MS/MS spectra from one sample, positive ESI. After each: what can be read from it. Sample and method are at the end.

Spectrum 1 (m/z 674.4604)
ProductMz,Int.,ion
208.133,4,C12H18NO2+
223.095,3,C10H16NaO4+
239.092,11,C12H15O5+
248.128,3,C14H18NO3+
250.144,5,C14H20NO3+
279.157,4,C14H24NaO4+
293.173,9,C15H26NaO4+
294.133,15,C15H20NO5+
312.146,6,C15H22NO6+
335.219,46,C18H32NaO4+
391.282,32,C22H40NaO4+
421.257,20,C22H38NaO6+
477.319,4,C26H46NaO6+
674.461,100,precursor
Interpretation: Composition C37H65NNaO8+; not identified further. Another ion of the same compound would help confirm this. Estimated probability 0.92. It comes off at 12.1 min.

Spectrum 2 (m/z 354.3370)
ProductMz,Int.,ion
81.070,62,C6H9+
83.086,80,C6H11+
85.102,24,C6H13+
95.086,74,C7H11+
97.101,100,C7H13+
103.076,31,
109.101,32,C8H13+
111.117,51,C8H15+
125.132,24,C9H17+
155.143,24,
309.315,21,
319.300,41,C22H39O+ loss of H2O + NH3
337.311,21,C22H41O2+ loss of NH3
354.338,57,precursor
Interpretation: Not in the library, but it fragments like a known compound (NCCCCCCCCCCCCCCCC(=O)C1CCCCC1) offset by +15.9949 = +O. So [M+H]+ of C22H43NO2. Treat the relationship as a lead only. It comes off at 11.2 min.

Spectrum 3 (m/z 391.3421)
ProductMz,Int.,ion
83.086,3,
85.101,17,C6H13+
89.060,100,
107.070,6,C4H11O3+
133.086,34,
149.024,20,
151.097,7,C6H15O4+
177.112,6,
195.123,19,C8H19O5+
391.342,6,precursor
Interpretation: Composition C22H47O5+; not identified further. Class: Organooxygen compounds. Estimated probability 1.00. It comes off at 11.4 min.

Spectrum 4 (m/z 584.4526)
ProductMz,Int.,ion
138.055,45,C7H8NO2+
156.066,100,C7H10NO3+
184.061,73,C8H10NO4+
202.071,32,C8H12NO5+
212.128,63,C11H18NO3+
240.124,39,C12H18NO4+
258.134,34,C12H20NO5+
268.190,22,
296.185,44,C16H26NO4+
314.196,22,C16H28NO5+
324.253,28,C19H34NO3+
342.265,22,C19H36NO4+
370.260,68,C20H36NO5+
426.322,26,C24H44NO5+
Interpretation: Ion C33H62NO7+, likely [M+H]+ of C33H61NO7; structure open. Estimated probability 0.94. It comes off at 12.1 min.

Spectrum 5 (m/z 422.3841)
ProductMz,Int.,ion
83.086,10,C6H11+
85.101,100,C6H13+
87.081,41,C5H11O+
89.060,53,
97.101,22,C7H13+
99.117,17,C7H15+
103.075,52,C5H11O2+
111.117,23,C8H15+
133.086,23,
195.123,23,C8H19O5+
213.221,11,C14H29O+
271.264,51,
329.304,14,C20H41O3+ loss of C3H11NO2
405.359,35,C23H49O5+ loss of NH3
Interpretation: Ion C23H52NO5+, likely [M+NH4]+ of C23H48O5; structure open. Class: Organooxygen compounds. Estimated probability 0.95. It comes off at 11.5 min.
Chance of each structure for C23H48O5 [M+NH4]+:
CCCCCCCCCCCCOCCOCC(C)OCC(C)OCC(C)O (in silico) (0.17)
not listed (0.83)

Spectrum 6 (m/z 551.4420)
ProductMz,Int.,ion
151.123,18,C9H15N2+
179.118,22,C10H15N2O+
180.102,4,C10H14NO2+
197.128,38,C10H17N2O2+
225.124,100,C11H17N2O3+
243.134,40,C11H19N2O4+
292.227,7,C18H30NO2+
309.253,25,C18H33N2O2+
337.248,60,C19H33N2O3+
355.260,53,C19H35N2O4+
393.314,5,
439.317,23,C24H43N2O5+
467.385,45,C27H51N2O4+ loss of C5H8O
551.443,70,precursor
Interpretation: Tentative composition C32H59N2O5+. Class: Carboxylic acids and derivatives. Estimated probability 0.76. It comes off at 12.0 min.

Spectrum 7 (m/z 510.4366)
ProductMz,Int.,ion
85.101,23,C6H13+
89.060,100,
97.101,9,C7H13+
109.041,6,
133.086,51,
177.113,26,
187.216,6,
243.232,6,C15H31O2+
250.960,5,
283.176,23,C12H27O7+
355.383,6,
493.411,24,C27H57O7+ loss of NH3
Interpretation: Ion C27H60NO7+, likely [M+NH4]+ of C27H56O7; structure open. Class: Organooxygen compounds. Estimated probability 0.96. It comes off at 11.6 min.
Chance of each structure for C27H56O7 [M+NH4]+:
CCCCCCCCCCCCCCCOCCOCCOCCOCCOCCOCCO (0.50)
not listed (0.50)

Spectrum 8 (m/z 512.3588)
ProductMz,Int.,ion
99.044,34,C5H7O2+
127.039,44,C6H7O3+
182.082,40,C9H12NO3+
200.129,81,C10H18NO3+
210.077,34,C10H12NO4+
228.087,21,C10H14NO5+
238.144,100,C13H20NO3+
266.139,41,C14H20NO4+
284.149,34,C14H22NO5+
294.207,32,C17H28NO3+
322.201,25,C18H28NO4+
340.212,37,C18H30NO5+
382.223,41,C20H32NO6+
438.285,44,C24H40NO6+ loss of C4H10O
Interpretation: Tentative composition C28H50NO7+. Estimated probability 0.64. It comes off at 11.1 min.

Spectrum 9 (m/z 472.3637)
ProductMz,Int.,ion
79.054,2,
107.049,2,
125.060,17,C7H9O2+
135.044,6,C8H7O2+
153.055,28,C8H9O3+
171.065,100,C8H11O4+
447.348,2,
Interpretation: Ion C26H50NO6+, likely [M+NH4]+ of C26H46O6; structure open. Estimated probability 0.92. It comes off at 11.8 min.

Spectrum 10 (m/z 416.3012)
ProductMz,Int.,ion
79.055,3,
81.070,2,
107.049,3,
125.060,21,C7H9O2+
135.044,8,C8H7O2+
153.055,33,C8H9O3+
171.066,100,C8H11O4+
181.050,2,
195.066,3,
227.128,25,C12H19O4+
Interpretation: Composition C22H42NO6+; not identified further. Class: Carboxylic acids and derivatives. Estimated probability 0.94. It comes off at 11.1 min.

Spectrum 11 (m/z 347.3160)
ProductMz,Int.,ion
85.102,23,C6H13+
89.060,100,
97.101,3,
103.075,10,C5H11O2+
107.071,3,
111.117,2,
127.016,2,
133.086,12,
146.832,2,
151.097,27,C6H15O4+
166.215,2,
176.969,2,
257.935,2,
294.362,3,
Interpretation: Composition C20H43O4+; not identified further. Estimated probability 1.00. It comes off at 11.3 min.

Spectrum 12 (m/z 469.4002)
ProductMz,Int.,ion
109.101,6,C8H13+
121.101,3,
136.112,30,C9H14N+
137.096,5,C9H13O+
150.091,8,C9H12NO+
155.107,12,C9H15O2+
164.107,15,C10H14NO+
168.102,12,C9H14NO2+
182.118,30,C10H16NO2+
192.102,6,C11H14NO2+
200.128,10,C10H18NO3+
210.113,65,C11H16NO3+
228.123,100,C11H18NO4+
447.350,3,
Interpretation: Best formula C27H52N2O4 as [M+H]+; not identified further. It comes off at 11.8 min.

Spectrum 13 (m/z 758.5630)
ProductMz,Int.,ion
89.060,12,C4H9O2+
133.086,10,C6H13O3+
177.113,3,
283.263,100,C18H35O2+
337.165,8,C18H25O6+
397.186,2,
Interpretation: Ion C38H80NO13+, likely [M+NH4]+ of C38H76O13; structure open. Class: Fatty Acyls. Estimated probability 0.98. It comes off at 11.4 min.
Chance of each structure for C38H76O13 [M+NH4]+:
CCCCCCCCCCCCCCCC(=O)OCCOCCOCCOCCOCCOCCOCCOCCOCCOCCOCCO (0.48)
not listed (0.52)

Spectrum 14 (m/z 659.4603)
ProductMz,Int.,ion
223.144,8,C12H19N2O2+
269.150,11,C13H21N2O4+
306.204,3,C16H29NNaO3+
333.142,17,C15H22N2NaO5+
334.126,11,C15H21NNaO6+
353.208,3,C18H29N2O5+
357.252,4,C20H34N2NaO2+
381.275,5,C21H37N2O4+
417.273,9,C22H38N2NaO4+
445.268,3,C23H38N2NaO5+
465.333,2,C26H45N2O5+
547.336,9,C28H48N2NaO7+
599.440,8,C34H60N2NaO5+ loss of C2H4O2
659.461,100,precursor
Interpretation: Ion C36H64N2NaO7+, likely [M+Na]+ of C36H64N2O7; structure open. Class: Carboxylic acids and derivatives. Estimated probability 0.91. It comes off at 11.8 min.

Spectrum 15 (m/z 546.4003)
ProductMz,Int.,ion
95.086,11,C7H11+
121.065,10,C8H9O+
139.075,22,C8H11O2+
149.060,15,C9H9O2+
167.071,47,C9H11O3+
183.065,15,C9H11O4+
185.081,77,C9H13O4+
195.066,20,C10H11O4+
209.081,19,C11H13O4+
213.076,13,C10H13O5+
227.092,100,C11H15O5+
245.102,25,C11H17O6+
297.206,12,C17H29O4+
357.227,13,C19H33O6+
Interpretation: Ion C29H56NO8+, likely [M+NH4]+ of C29H52O8; structure open. Estimated probability 0.94. It comes off at 11.6 min.

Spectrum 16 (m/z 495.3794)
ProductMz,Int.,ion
137.108,9,C8H13N2+
151.123,34,C9H15N2+
179.118,41,C10H15N2O+
197.129,55,C10H17N2O2+
225.124,100,C11H17N2O3+
253.191,51,C14H25N2O2+
281.186,97,C15H25N2O3+
299.196,63,C15H27N2O4+
309.253,28,C18H33N2O2+
337.249,23,C19H33N2O3+
383.255,15,C20H35N2O5+
393.311,9,C23H41N2O3+
411.322,94,C23H43N2O4+ loss of C5H8O
495.380,82,precursor
Interpretation: Composition C28H51N2O5+; not identified further. Class: Carboxylic acids and derivatives. Estimated probability 0.95. It comes off at 11.3 min.

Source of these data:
Sample origin: Pseudo-nitzschia subpacifica
Instrument: Q-Exactive
Material: culture dissolved organic matter
Extract: unfiltered
Data set: Pseudonitzschia Metabolomes
